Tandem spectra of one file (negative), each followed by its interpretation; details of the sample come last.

add_spectrum(SpectrumId="F1", PrecursorCharge="1-", PrecursorMz=502.2946, peaks={305.248: (100, "C20H33O2- loss of C5H12NO5P"), 301.806: 10, 301.771: 9, 78.958: 8, 502.294: (7, "C25H45NO7P- (precursor)"), 140.011: (5, "C2H7NO4P-")})
Assignment: Lipid: LPE 20:3 (C25H46NO7P, [M-H]-). It comes off at 1.6 min. Collision energy 40.

add_spectrum(SpectrumId="F2", PrecursorCharge="1-", PrecursorMz=599.3207, peaks={599.320: (100, "C27H52O12P- (precursor)"), 283.264: (59, "C18H35O2-"), 152.995: (47, "C3H6O5P-"), 78.958: 46, 241.012: (22, "C6H10O8P-"), 96.969: (11, "H2O4P-"), 301.798: 8, 315.049: 7, 419.257: (4, "C21H40O6P- loss of C6H12O6"), 133.863: 3, 169.802: 2})
Assignment: Level 3: LPI 18:0 | C27H53O12P | [M-H]-. It comes off at 1.7 min. Collision energy 40.

add_spectrum(SpectrumId="F3", PrecursorCharge="1-", PrecursorMz=566.3468, peaks={281.249: (100, "C18H33O2-"), 506.325: (43, "C25H49NO7P- loss of C2H4O2")})
Assignment: [M+HCOO]- of LPC 18:1, C26H52NO7P (rule-based lipid annotation). It comes off at 1.7 min. Collision energy 40.

add_spectrum(SpectrumId="F4", PrecursorCharge="1-", PrecursorMz=452.2782, peaks={255.232: (100, "C16H31O2- loss of C5H12NO5P"), 452.278: (28, "C21H43NO7P- (precursor)"), 78.958: 16, 196.037: (9, "C5H11NO5P-"), 301.782: 5, 255.264: 4})
Assignment: Level 3: LPE 16:0 | C21H44NO7P | [M-H]-. It comes off at 1.6 min. Collision energy 40.

add_spectrum(SpectrumId="F5", PrecursorCharge="1-", PrecursorMz=299.2589, peaks={299.259: (100, "C18H35O3- (precursor)"), 253.253: (58, "C17H33O- loss of CH2O2"), 217.003: 3, 59.013: 3, 251.236: 3})
Assignment: The ion is C18H35O3-. Likely class: Fatty Acyls. (p = 1.00). It comes off at 1.7 min. Collision energy 40.

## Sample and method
Sample origin: Homo sapiens; Rickettsia parkeri
MS platform: Thermo Q Exactive HF hybrid Orbitrap
Preparation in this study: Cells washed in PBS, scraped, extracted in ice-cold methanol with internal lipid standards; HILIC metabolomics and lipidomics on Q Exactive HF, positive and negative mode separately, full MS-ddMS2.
Time: 4 days
Material: A549 cells
Treatment: Rickettsia parkeri infection
Strain: A549
Study: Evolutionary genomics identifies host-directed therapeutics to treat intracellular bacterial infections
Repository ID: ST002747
